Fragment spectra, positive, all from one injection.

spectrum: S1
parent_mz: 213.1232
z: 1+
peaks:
- [213.1239, 1000, "C10H17N2O3+ precursor"]
- [195.1132, 397, "C10H15N2O2+ (loss of H2O)"]
- [185.1653, 100]
- [177.1027, 465, "C10H13N2O+ (loss of 2 H2O)"]
- [168.1387, 38]
- [165.1028, 35, "C9H13N2O+ (loss of CH4O2)"]
- [160.0525, 22]
- [151.0868, 31, "C8H11N2O+ (loss of C2H6O2)"]
- [149.1077, 79, "C9H13N2+ (loss of CH2O2 + H2O)"]
- [147.0920, 19, "C9H11N2+ (loss of CH6O3)"]
- [140.1438, 79]
- [135.0921, 232, "C8H11N2+ (loss of C2H6O3)"]
- [116.0711, 23, "C5H10NO2+ (loss of C5H7NO)"]
- [86.0971, 113, "C5H12N+ (loss of C5H5NO3)"]
- [72.0816, 92, "C4H10N+ (loss of C6H7NO3)"]
- [70.0659, 89, "C4H8N+ (loss of C6H9NO3)"]
- [61.0292, 19, "C2H5O2+ (loss of C8H12N2O)"]
Interpretation: The ion is C10H17N2O3+. Elutes at 8.9 min.

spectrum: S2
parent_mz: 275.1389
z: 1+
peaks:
- [275.1401, 1000, "C15H19N2O3+ precursor"]
- [258.1132, 71, "C15H16NO3+ (loss of NH3)"]
- [258.0769, 53]
- [257.1291, 224, "C15H17N2O2+ (loss of H2O)"]
- [247.1446, 286, "C14H19N2O2+ (loss of CO)"]
- [230.0820, 134, "C13H12NO3+ (loss of C2H7N)"]
- [229.1344, 560, "C14H17N2O+ (loss of CH2O2)"]
- [229.0855, 56]
- [215.0709, 47, "C13H11O3+ (loss of C2H8N2)"]
- [201.1386, 60, "C13H17N2+ (loss of C2H2O3)"]
- [190.1232, 99, "C12H16NO+ (loss of C3H3NO2)"]
- [189.0551, 332, "C11H9O3+ (loss of C4H10N2)"]
- [188.0473, 490, "C11H8O3+•"]
- [160.0520, 70]
- [121.0649, 47, "C8H9O+ (loss of C7H10N2O2)"]
- [120.0813, 948, "C8H10N+ (loss of C7H9NO3)"]
- [100.0763, 459, "C5H10NO+ (loss of C10H9NO2)"]
- [86.0970, 62, "C5H12N+ (loss of C10H7NO3)"]
- [82.0658, 258, "C5H8N+ (loss of C10H11NO3)"]
- [81.0341, 46, "C5H5O+ (loss of C10H14N2O2)"]
- [72.0816, 50, "C4H10N+"]
- [70.0659, 57, "C4H8N+"]
Interpretation: The ion is C15H19N2O3+. Elutes at 8.9 min.

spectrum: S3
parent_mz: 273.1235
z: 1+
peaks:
- [273.1257, 191, "C15H17N2O3+ precursor"]
- [255.1123, 65]
- [227.0860, 145]
- [211.0971, 229]
- [209.0786, 42]
- [156.1024, 124]
- [155.0343, 108]
- [142.0867, 216, "C7H12NO2+ (loss of C8H5NO)"]
- [132.1024, 483]
- [128.1075, 895]
- [126.0556, 91, "C6H8NO2+ (loss of C9H9NO)"]
- [118.0868, 206, "C5H12NO2+ (loss of C10H5NO)"]
- [114.0919, 1000, "C6H12NO+ (loss of C9H5NO2)"]
- [98.0608, 109, "C5H8NO+ (loss of C10H9NO2)"]
- [86.0972, 745, "C5H12N+ (loss of C10H5NO3)"]
- [72.0816, 481, "C4H10N+"]
Interpretation: The ion is C15H17N2O3+. Elutes at 8.9 min.

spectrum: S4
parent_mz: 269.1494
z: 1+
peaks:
- [269.1510, 298, "C13H21N2O4+ precursor"]
- [251.1773, 59]
- [251.1395, 195, "C13H19N2O3+ (loss of H2O)"]
- [241.1564, 57, "C12H21N2O3+ (loss of CO)"]
- [223.1449, 537, "C12H19N2O2+ (loss of CH2O2)"]
- [209.1300, 71, "C11H17N2O2+ (loss of C2H4O2)"]
- [195.1492, 61, "C11H19N2O+ (loss of C2H2O3)"]
- [191.1184, 116, "C11H15N2O+ (loss of C2H6O3)"]
- [167.0821, 674, "C8H11N2O2+ (loss of C5H10O2)"]
- [166.1229, 87, "C10H16NO+ (loss of C3H5NO3)"]
- [152.1074, 58, "C9H14NO+ (loss of C4H7NO3)"]
- [152.0710, 66, "C8H10NO2+ (loss of C5H11NO2)"]
- [144.1023, 1000, "C7H14NO2+ (loss of C6H7NO2)"]
- [139.0870, 382, "C7H11N2O+ (loss of C6H10O3)"]
- [86.0971, 94, "C5H12N+ (loss of C8H9NO4)"]
- [70.0659, 533, "C4H8N+ (loss of C9H13NO4)"]
Interpretation: Likely formula C13H20N2O4 ([M+H]+, ion C13H21N2O4+). Likely class: Carboxylic acids and derivatives. Elutes at 8.9 min.

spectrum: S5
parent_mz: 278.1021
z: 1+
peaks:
- [260.0886, 92]
- [250.1086, 54, "C13H16NO4+ (loss of CO)"]
- [233.1008, 51]
- [232.0976, 800, "C13H14NO3+ (loss of CH2O2)"]
- [227.0502, 86]
- [219.0652, 43, "C12H11O4+ (loss of C2H5NO)"]
- [209.0390, 49]
- [204.1024, 56, "C12H14NO2+ (loss of C2H2O3)"]
- [183.1127, 40]
- [178.0868, 1000, "C10H12NO2+ (loss of C4H4O3)"]
- [166.0864, 46, "C9H12NO2+ (loss of C5H4O3)"]
- [164.0902, 69]
- [164.0712, 412, "C9H10NO2+ (loss of C5H6O3)"]
- [163.0877, 52]
- [150.0551, 48, "C8H8NO2+ (loss of C6H8O3)"]
- [149.0602, 40, "C9H9O2+ (loss of C5H7NO3)"]
- [121.0652, 96, "C8H9O+ (loss of C6H7NO4)"]
- [120.0810, 46, "C8H10N+ (loss of C6H6O5)"]
- [112.0397, 46, "C5H6NO2+ (loss of C9H10O3)"]
- [105.0706, 68, "C8H9+ (loss of C6H7NO5)"]
- [86.0972, 359]
- [70.0659, 119, "C4H8N+"]
Interpretation: Likely formula C14H15NO5 ([M+H]+, ion C14H16NO5+). Elutes at 8.9 min.

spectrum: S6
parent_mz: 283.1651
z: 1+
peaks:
- [265.1553, 219, "C14H21N2O3+ (loss of H2O)"]
- [265.1230, 68]
- [237.1608, 94, "C13H21N2O2+ (loss of CH2O2)"]
- [223.1449, 243, "C12H19N2O2+ (loss of C2H4O2)"]
- [195.1126, 95]
- [184.0977, 409, "C9H14NO3+ (loss of C5H9NO)"]
- [167.0821, 275, "C8H11N2O2+ (loss of C6H12O2)"]
- [166.1225, 87, "C10H16NO+ (loss of C4H7NO3)"]
- [166.0863, 102, "C9H12NO2+ (loss of C5H11NO2)"]
- [163.0875, 168, "C9H11N2O+ (loss of C5H12O3)"]
- [156.1025, 253, "C8H14NO2+ (loss of C6H9NO2)"]
- [152.0710, 135, "C8H10NO2+ (loss of C6H13NO2)"]
- [140.1072, 212, "C8H14NO+ (loss of C6H9NO3)"]
- [138.0919, 1000, "C8H12NO+ (loss of C6H11NO3)"]
- [137.0602, 73, "C8H9O2+ (loss of C6H14N2O2)"]
- [124.0763, 210, "C7H10NO+ (loss of C7H13NO3)"]
- [121.0290, 118, "C7H5O2+ (loss of C7H18N2O2)"]
- [118.0866, 63, "C5H12NO2+ (loss of C9H11NO2)"]
- [89.0602, 57]
- [86.0973, 83, "C5H12N+ (loss of C9H11NO4)"]
- [72.0816, 521, "C4H10N+"]
- [70.0658, 67, "C4H8N+"]
Interpretation: The ion is C14H23N2O4+. Elutes at 8.9 min.

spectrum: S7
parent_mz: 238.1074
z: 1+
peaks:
- [238.1066, 84, "C12H16NO4+ precursor"]
- [220.0973, 45, "C12H14NO3+ (loss of H2O)"]
- [192.1024, 444, "C11H14NO2+ (loss of CH2O2)"]
- [166.0867, 122, "C9H12NO2+ (loss of C3H4O2)"]
- [120.0813, 1000, "C8H10N+ (loss of C4H6O4)"]
- [108.0451, 58, "C6H6NO+ (loss of C6H10O3)"]
Interpretation: The ion is C12H16NO4+. Elutes at 8.9 min.

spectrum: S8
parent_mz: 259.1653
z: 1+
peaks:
- [217.0868, 53]
- [185.1655, 102, "C10H21N2O+ (loss of C2H2O3)"]
- [160.1337, 1000, "C8H18NO2+ (loss of C4H5NO2)"]
- [132.1024, 88, "C6H14NO2+ (loss of C6H9NO2)"]
- [86.0972, 667, "C5H12N+ (loss of C7H11NO4)"]
- [72.0816, 886, "C4H10N+ (loss of C8H13NO4)"]
- [55.0551, 48, "C4H7+"]
Interpretation: Likely formula C12H22N2O4 ([M+H]+, ion C12H23N2O4+). Elutes at 8.9 min.

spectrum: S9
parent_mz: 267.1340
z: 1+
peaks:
- [267.1350, 89, "C13H19N2O4+ precursor"]
- [249.0757, 59]
- [239.1402, 56, "C12H19N2O3+ (loss of CO)"]
- [222.1124, 51]
- [221.1295, 45, "C12H17N2O2+ (loss of CH2O2)"]
- [197.1289, 52, "C10H17N2O2+ (loss of C3H2O2)"]
- [195.1133, 81, "C10H15N2O2+ (loss of C3H4O2)"]
- [177.1030, 84, "C10H13N2O+ (loss of C3H6O3)"]
- [168.0662, 55, "C8H10NO3+ (loss of C5H9NO)"]
- [162.0915, 67, "C10H12NO+ (loss of C3H7NO3)"]
- [155.0807, 86]
- [154.0867, 1000, "C8H12NO2+ (loss of C5H7NO2)"]
- [152.1079, 43, "C9H14NO+ (loss of C4H5NO3)"]
- [152.0709, 122, "C8H10NO2+ (loss of C5H9NO2)"]
- [142.1231, 270, "C8H16NO+ (loss of C5H3NO3)"]
- [134.0968, 118, "C9H12N+ (loss of C4H7NO4)"]
- [126.0920, 48, "C7H12NO+ (loss of C6H7NO3)"]
- [86.0972, 115, "C5H12N+ (loss of C8H7NO4)"]
- [70.0659, 87, "C4H8N+ (loss of C9H11NO4)"]
- [69.0706, 42, "C5H9+ (loss of C8H10N2O4)"]
Interpretation: The ion is C13H19N2O4+. Elutes at 9.0 min.

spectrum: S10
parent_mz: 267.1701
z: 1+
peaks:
- [267.1710, 521, "C14H23N2O3+ precursor"]
- [239.1409, 40, "C12H19N2O3+ (loss of C2H4)"]
- [221.1299, 40, "C12H17N2O2+ (loss of C2H6O)"]
- [195.1134, 140, "C10H15N2O2+ (loss of C4H8O)"]
- [177.1030, 145, "C10H13N2O+ (loss of C4H10O2)"]
- [168.0665, 66, "C8H10NO3+ (loss of C6H13N)"]
- [166.1226, 48, "C10H16NO+ (loss of C4H7NO2)"]
- [162.0918, 40, "C10H12NO+ (loss of C4H11NO2)"]
- [155.0806, 43]
- [154.0867, 1000, "C8H12NO2+ (loss of C6H11NO)"]
- [152.0711, 120, "C8H10NO2+ (loss of C6H13NO)"]
- [142.1232, 262, "C8H16NO+ (loss of C6H7NO2)"]
- [134.0968, 75, "C9H12N+ (loss of C5H11NO3)"]
- [97.0655, 45, "C6H9O+ (loss of C8H14N2O2)"]
- [86.0972, 94, "C5H12N+ (loss of C9H11NO3)"]
- [70.0660, 86, "C4H8N+ (loss of C10H15NO3)"]
Interpretation: The ion is C14H23N2O3+. Elutes at 9.0 min.

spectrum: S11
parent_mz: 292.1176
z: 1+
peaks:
- [292.1200, 292, "C15H18NO5+ precursor"]
- [274.1082, 624, "C15H16NO4+ (loss of H2O)"]
- [256.0972, 519, "C15H14NO3+ (loss of 2 H2O)"]
- [246.1123, 303]
- [232.0976, 319, "C13H14NO3+ (loss of C2H4O2)"]
- [228.1030, 128, "C14H14NO2+ (loss of CH2O2 + H2O)"]
- [214.0869, 157, "C13H12NO2+ (loss of C2H6O3)"]
- [205.0729, 152]
- [204.0662, 1000, "C11H10NO3+ (loss of C4H8O2)"]
- [194.0816, 51, "C10H12NO3+ (loss of C5H6O2)"]
- [187.0630, 86]
- [186.0556, 194, "C11H8NO2+ (loss of C4H10O3)"]
- [177.0553, 214, "C10H9O3+ (loss of C5H9NO2)"]
- [176.0711, 119, "C10H10NO2+ (loss of C5H8O3)"]
- [163.0760, 60, "C10H11O2+ (loss of C5H7NO3)"]
- [158.0605, 103, "C10H8NO+ (loss of C5H10O4)"]
- [147.0444, 50, "C9H7O2+ (loss of C6H11NO3)"]
- [126.0556, 60, "C6H8NO2+ (loss of C9H10O3)"]
- [125.0239, 358, "C6H5O3+ (loss of C9H13NO2)"]
- [124.0396, 48, "C6H6NO2+ (loss of C9H12O3)"]
- [98.0608, 82, "C5H8NO+ (loss of C10H10O4)"]
- [81.0343, 92, "C5H5O+"]
Interpretation: The ion is C15H18NO5+. Elutes at 9.0 min.

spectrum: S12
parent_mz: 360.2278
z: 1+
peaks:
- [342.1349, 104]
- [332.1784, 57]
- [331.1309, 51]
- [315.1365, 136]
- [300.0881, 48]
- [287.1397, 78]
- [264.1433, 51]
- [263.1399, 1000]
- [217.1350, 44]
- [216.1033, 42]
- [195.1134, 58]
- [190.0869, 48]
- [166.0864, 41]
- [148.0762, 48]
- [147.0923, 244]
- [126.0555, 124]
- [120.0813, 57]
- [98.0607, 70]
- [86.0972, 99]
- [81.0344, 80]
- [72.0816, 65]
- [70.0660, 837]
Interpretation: Unassigned. Elutes at 9.0 min.

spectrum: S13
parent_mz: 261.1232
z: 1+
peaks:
- [261.1254, 477, "C14H17N2O3+ precursor"]
- [243.1116, 52]
- [243.0771, 49]
- [233.1303, 44, "C13H17N2O2+ (loss of CO)"]
- [233.0975, 52]
- [219.0660, 173]
- [216.1027, 1000, "C13H14NO2+ (loss of CH3NO)"]
- [215.1193, 58, "C13H15N2O+ (loss of CH2O2)"]
- [199.0872, 109, "C12H11N2O+ (loss of C2H6O2)"]
- [197.1314, 46]
- [188.0715, 45, "C11H10NO2+ (loss of C3H7NO)"]
- [187.0763, 43, "C12H11O2+ (loss of C2H6N2O)"]
- [171.0925, 122, "C11H11N2+ (loss of C3H6O3)"]
- [151.0394, 44, "C8H7O3+ (loss of C6H10N2)"]
- [137.0238, 85, "C7H5O3+ (loss of C7H12N2)"]
- [136.0761, 157, "C8H10NO+ (loss of C6H7NO2)"]
- [122.0609, 54, "C7H8NO+ (loss of C7H9NO2)"]
- [121.0651, 45, "C8H9O+ (loss of C6H8N2O2)"]
- [120.0814, 83, "C8H10N+ (loss of C6H7NO3)"]
- [109.1019, 51, "C8H13+ (loss of C6H4N2O3)"]
- [86.0972, 267, "C5H12N+ (loss of C9H5NO3)"]
- [70.0660, 170, "C4H8N+ (loss of C10H9NO3)"]
Interpretation: The ion is C14H17N2O3+. Elutes at 9.1 min.

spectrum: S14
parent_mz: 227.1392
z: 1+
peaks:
- [227.1418, 119, "C11H19N2O3+ precursor"]
- [209.0947, 63]
- [209.0728, 87]
- [199.1245, 78]
- [199.0874, 176]
- [199.0735, 69]
- [184.0972, 53, "C9H14NO3+ (loss of C2H5N)"]
- [182.1183, 68, "C10H16NO2+ (loss of CH3NO)"]
- [182.0980, 57]
- [181.0660, 50]
- [171.0806, 77]
- [167.0709, 134, "C9H11O3+ (loss of C2H8N2)"]
- [163.0749, 85]
- [154.0868, 1000, "C8H12NO2+ (loss of C3H7NO)"]
- [125.0966, 50, "C8H13O+ (loss of C3H6N2O2)"]
- [116.0715, 96, "C5H10NO2+ (loss of C6H9NO)"]
- [105.0702, 52, "C8H9+ (loss of C3H10N2O3)"]
- [86.0972, 192, "C5H12N+ (loss of C6H7NO3)"]
- [84.0451, 86, "C4H6NO+ (loss of C7H13NO2)"]
- [81.0342, 182, "C5H5O+ (loss of C6H14N2O2)"]
- [70.0660, 104, "C4H8N+ (loss of C7H11NO3)"]
- [60.0453, 93, "C2H6NO+ (loss of C9H13NO2)"]
Interpretation: Likely formula C11H18N2O3 ([M+H]+, ion C11H19N2O3+). Elutes at 9.1 min.

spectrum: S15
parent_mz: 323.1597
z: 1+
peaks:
- [305.1514, 220, "C16H21N2O4+ (loss of H2O)"]
- [305.1167, 317]
- [291.1327, 340]
- [277.1911, 221]
- [277.1198, 572, "C14H17N2O4+ (loss of C2H6O)"]
- [263.1396, 238, "C14H19N2O3+ (loss of C2H4O2)"]
- [263.0704, 213]
- [259.1097, 238, "C14H15N2O3+ (loss of C2H8O2)"]
- [249.1249, 284, "C13H17N2O3+ (loss of C3H6O2)"]
- [207.1135, 503, "C11H15N2O2+ (loss of C5H8O3)"]
- [194.0820, 839, "C10H12NO3+ (loss of C6H11NO2)"]
- [166.0869, 810, "C9H12NO2+ (loss of C7H11NO3)"]
- [164.1077, 245, "C10H14NO+ (loss of C6H9NO4)"]
- [162.0920, 752, "C10H12NO+ (loss of C6H11NO4)"]
- [159.0925, 439, "C10H11N2+ (loss of C6H12O5)"]
- [138.0922, 182, "C8H12NO+ (loss of C8H11NO4)"]
- [130.0868, 271, "C6H12NO2+ (loss of C10H11NO3)"]
- [124.0397, 1000, "C6H6NO2+ (loss of C10H17NO3)"]
- [120.0813, 190, "C8H10N+"]
- [96.0448, 551, "C5H6NO+"]
- [86.0972, 447, "C5H12N+"]
- [81.0341, 310, "C5H5O+"]
Interpretation: Likely formula C16H22N2O5 ([M+H]+, ion C16H23N2O5+). Elutes at 9.1 min.

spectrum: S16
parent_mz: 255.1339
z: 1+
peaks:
- [255.1362, 83, "C12H19N2O4+ precursor"]
- [237.1242, 197, "C12H17N2O3+ (loss of H2O)"]
- [210.1131, 914, "C11H16NO3+ (loss of CH3NO)"]
- [209.0606, 42]
- [196.1127, 47]
- [195.1134, 168, "C10H15N2O2+ (loss of C2H4O2)"]
- [177.1030, 295, "C10H13N2O+ (loss of C2H6O3)"]
- [154.0504, 344, "C7H8NO3+ (loss of C5H11NO)"]
- [142.0503, 44, "C6H8NO3+ (loss of C6H11NO)"]
- [125.0239, 1000, "C6H5O3+ (loss of C6H14N2O)"]
- [114.0921, 49, "C6H12NO+ (loss of C6H7NO3)"]
- [86.0972, 117, "C5H12N+ (loss of C7H7NO4)"]
Interpretation: Likely formula C12H18N2O4 ([M+H]+, ion C12H19N2O4+). Elutes at 9.1 min.

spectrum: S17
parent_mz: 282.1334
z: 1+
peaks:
- [282.1352, 360, "C14H20NO5+ precursor"]
- [264.1566, 103]
- [264.1237, 667, "C14H18NO4+ (loss of H2O)"]
- [247.0963, 115]
- [240.1242, 1000, "C12H18NO4+ (loss of C2H2O)"]
- [236.1271, 260]
- [208.0975, 173, "C11H14NO3+ (loss of C3H6O2)"]
- [196.0969, 130, "C10H14NO3+ (loss of C4H6O2)"]
- [194.1186, 112, "C11H16NO2+ (loss of C3H4O3)"]
- [178.0862, 96, "C10H12NO2+ (loss of C4H8O3)"]
- [168.0659, 104, "C8H10NO3+ (loss of C6H10O2)"]
- [166.0867, 134, "C9H12NO2+ (loss of C5H8O3)"]
- [135.0442, 144, "C8H7O2+ (loss of C6H13NO3)"]
- [125.0599, 101, "C7H9O2+ (loss of C7H11NO3)"]
- [121.0291, 140, "C7H5O2+ (loss of C7H15NO3)"]
- [111.0442, 102, "C6H7O2+ (loss of C8H13NO3)"]
- [109.0294, 232, "C6H5O2+ (loss of C8H15NO3)"]
- [86.0971, 214, "C5H12N+ (loss of C9H8O5)"]
- [84.0451, 102, "C4H6NO+ (loss of C10H14O4)"]
- [81.0342, 137, "C5H5O+"]
- [72.0815, 97, "C4H10N+"]
- [69.0707, 142, "C5H9+"]
Interpretation: Likely formula C14H19NO5 ([M+H]+, ion C14H20NO5+). Likely class: Carboxylic acids and derivatives. Elutes at 9.1 min.

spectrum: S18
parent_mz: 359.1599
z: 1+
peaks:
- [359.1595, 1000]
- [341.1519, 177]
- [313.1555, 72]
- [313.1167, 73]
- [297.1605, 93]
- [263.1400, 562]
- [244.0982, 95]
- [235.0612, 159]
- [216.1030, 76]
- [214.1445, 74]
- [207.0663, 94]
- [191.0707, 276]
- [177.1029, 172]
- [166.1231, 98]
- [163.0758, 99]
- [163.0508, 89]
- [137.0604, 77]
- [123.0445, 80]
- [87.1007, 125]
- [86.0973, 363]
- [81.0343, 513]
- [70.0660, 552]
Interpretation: No confident match or formula. Elutes at 9.2 min.

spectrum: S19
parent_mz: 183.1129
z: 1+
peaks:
- [183.1132, 1000, "C9H15N2O2+ precursor"]
- [165.1027, 677, "C9H13N2O+ (loss of H2O)"]
- [139.0872, 29, "C7H11N2O+ (loss of C2H4O)"]
- [135.0921, 114, "C8H11N2+ (loss of CH4O2)"]
- [123.0922, 88, "C7H11N2+ (loss of C2H4O2)"]
Interpretation: The ion is C9H15N2O2+. Elutes at 9.2 min.

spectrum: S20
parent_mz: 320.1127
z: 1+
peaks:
- [320.1097, 884]
- [303.1368, 191]
- [302.2488, 197]
- [302.1435, 316]
- [302.1035, 477, "C16H16NO5+ (loss of H2O)"]
- [274.1443, 409]
- [274.1084, 1000, "C15H16NO4+ (loss of CH2O2)"]
- [274.0753, 202]
- [260.0922, 197, "C14H14NO4+ (loss of C2H4O2)"]
- [256.0965, 313]
- [230.0818, 562, "C13H12NO3+ (loss of C3H6O3)"]
- [228.1024, 563, "C14H14NO2+ (loss of C2H4O4)"]
- [213.1603, 384]
- [194.0815, 314, "C10H12NO3+ (loss of C6H6O3)"]
- [176.0707, 336, "C10H10NO2+ (loss of C6H8O4)"]
- [109.0288, 256, "C6H5O2+"]
- [108.0449, 200, "C6H6NO+"]
- [86.0971, 522, "C5H12N+"]
- [84.0450, 408, "C4H6NO+"]
- [81.0341, 341, "C5H5O+"]
- [72.0814, 321, "C4H10N+"]
- [70.0657, 383, "C4H8N+"]
Interpretation: Likely formula C16H17NO6 ([M+H]+, ion C16H18NO6+). Elutes at 9.2 min.

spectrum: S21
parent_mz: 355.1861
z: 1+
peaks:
- [337.1536, 43]
- [309.1491, 71]
- [229.1573, 52]
- [227.1026, 42]
- [208.0980, 120, "C11H14NO3+ (loss of C6H13NO3)"]
- [197.1290, 714, "C10H17N2O2+ (loss of C7H10O4)"]
- [180.1386, 45, "C11H18NO+ (loss of C6H9NO5)"]
- [180.1022, 52, "C10H14NO2+ (loss of C7H13NO4)"]
- [163.0757, 195, "C10H11O2+ (loss of C7H16N2O4)"]
- [132.1024, 779, "C6H14NO2+"]
- [129.0664, 132, "C5H9N2O2+"]
- [120.0815, 73, "C8H10N+"]
- [116.0713, 59, "C5H10NO2+"]
- [86.0972, 1000, "C5H12N+"]
- [84.0451, 87, "C4H6NO+"]
- [72.0814, 49, "C4H10N+"]
- [70.0659, 189, "C4H8N+"]
Interpretation: Likely formula C17H26N2O6 ([M+H]+, ion C17H27N2O6+). Likely class: Carboxylic acids and derivatives. Elutes at 9.2 min.

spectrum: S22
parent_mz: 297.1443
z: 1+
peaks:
- [279.1353, 154, "C14H19N2O4+ (loss of H2O)"]
- [269.1509, 185, "C13H21N2O4+ (loss of CO)"]
- [269.0999, 146]
- [265.0853, 306]
- [251.1405, 115, "C13H19N2O3+ (loss of CH2O2)"]
- [241.0869, 145]
- [237.1242, 536, "C12H17N2O3+ (loss of C2H4O2)"]
- [225.1242, 179, "C11H17N2O3+ (loss of C3H4O2)"]
- [197.1287, 323, "C10H17N2O2+ (loss of C4H4O3)"]
- [195.1138, 195, "C10H15N2O2+ (loss of C4H6O3)"]
- [180.1384, 130, "C11H18NO+ (loss of C3H3NO4)"]
- [177.1029, 1000, "C10H13N2O+ (loss of C4H8O4)"]
- [166.1233, 164, "C10H16NO+ (loss of C4H5NO4)"]
- [166.0867, 142, "C9H12NO2+ (loss of C5H9NO3)"]
- [166.0503, 180, "C8H8NO3+ (loss of C6H13NO2)"]
- [159.0925, 710, "C10H11N2+ (loss of C4H10O5)"]
- [152.1073, 116, "C9H14NO+ (loss of C5H7NO4)"]
- [138.0919, 381, "C8H12NO+ (loss of C6H9NO4)"]
- [105.0706, 336, "C8H9+ (loss of C6H12N2O5)"]
- [86.0972, 430, "C5H12N+"]
- [81.0341, 127, "C5H5O+"]
- [70.0658, 144, "C4H8N+"]
Interpretation: The ion is C14H21N2O5+. Elutes at 9.2 min.

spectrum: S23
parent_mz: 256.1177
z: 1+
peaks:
- [256.1195, 134, "C12H18NO5+ precursor"]
- [228.1022, 141]
- [214.0868, 47]
- [210.1129, 880, "C11H16NO3+ (loss of CH2O2)"]
- [209.0594, 48]
- [196.1154, 47]
- [182.0973, 61]
- [178.1060, 52]
- [154.0504, 325, "C7H8NO3+ (loss of C5H10O2)"]
- [142.0502, 62, "C6H8NO3+ (loss of C6H10O2)"]
- [125.0239, 1000, "C6H5O3+ (loss of C6H13NO2)"]
- [86.0972, 99, "C5H12N+ (loss of C7H6O5)"]
- [81.0343, 42, "C5H5O+ (loss of C7H13NO4)"]
Interpretation: Likely formula C12H17NO5 ([M+H]+, ion C12H18NO5+). Elutes at 9.2 min.

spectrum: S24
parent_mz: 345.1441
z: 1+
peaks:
- [345.1445, 1000, "C18H21N2O5+ precursor"]
- [327.1743, 47]
- [327.1368, 33]
- [327.0987, 102]
- [301.1557, 203, "C17H21N2O3+ (loss of CO2)"]
- [299.1768, 90]
- [299.1402, 598, "C17H19N2O3+ (loss of CH2O2)"]
- [299.1031, 79, "C16H15N2O4+ (loss of C2H6O)"]
- [256.0966, 29]
- [241.0969, 31]
- [229.0981, 141, "C13H13N2O2+ (loss of C5H8O3)"]
- [200.1288, 130]
- [186.1131, 332, "C9H16NO3+ (loss of C9H5NO2)"]
- [182.1176, 36, "C10H16NO2+ (loss of C8H5NO3)"]
- [168.1026, 53, "C9H14NO2+ (loss of C9H7NO3)"]
- [147.0446, 57, "C9H7O2+ (loss of C9H14N2O3)"]
- [132.1025, 54, "C6H14NO2+"]
- [87.1002, 37]
- [86.0972, 347, "C5H12N+"]
- [81.0340, 26, "C5H5O+"]
- [72.0816, 281, "C4H10N+"]
- [70.0658, 40, "C4H8N+"]
Interpretation: Likely formula C18H20N2O5 ([M+H]+, ion C18H21N2O5+). Elutes at 9.2 min.

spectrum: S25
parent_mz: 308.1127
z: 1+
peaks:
- [290.1390, 122]
- [290.1026, 266, "C15H16NO5+ (loss of H2O)"]
- [272.0933, 80, "C15H14NO4+ (loss of 2 H2O)"]
- [266.1384, 69]
- [262.1443, 128]
- [262.1074, 194]
- [248.1279, 82]
- [244.0979, 235, "C14H14NO3+ (loss of CH2O2 + H2O)"]
- [220.1340, 78, "C13H18NO2+ (loss of C2O4)"]
- [220.0967, 98]
- [208.0613, 405, "C10H10NO4+ (loss of C5H8O2)"]
- [194.0450, 73, "C9H8NO4+ (loss of C6H10O2)"]
- [177.0553, 1000, "C10H9O3+ (loss of C5H9NO3)"]
- [165.0548, 85, "C9H9O3+ (loss of C6H9NO3)"]
- [147.0443, 102, "C9H7O2+ (loss of C6H11NO4)"]
- [145.0282, 81, "C9H5O2+ (loss of C6H13NO4)"]
- [119.0492, 95, "C8H7O+ (loss of C7H11NO5)"]
- [95.0495, 71, "C6H7O+"]
- [86.0972, 234, "C5H12N+"]
- [84.0448, 94, "C4H6NO+"]
- [70.0659, 163, "C4H8N+"]
- [69.0342, 76, "C4H5O+"]
Interpretation: Likely formula C15H17NO6 ([M+H]+, ion C15H18NO6+). Elutes at 9.2 min.

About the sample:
Source given for the study: cereal vinegar sediment (food)
MS platform: Q Exactive HF-X
Preparation in this study: 100 mg sediment extracted with 80% methanol containing 2-chlorophenylalanine, bead grinding, ultrasonication, centrifugation, 0.22 um filtration. Vanquish UHPLC, HSS T3 column, Q Exactive HF-X, positive mode, DDA HCD.
Material: cereal vinegar sediment
Extract: 80% methanol
Method: positive mode, HSS T3, Q Exactive HF-X
Dataset: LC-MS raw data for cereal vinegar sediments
Tags: cereal vinegar sediment, LC-MS
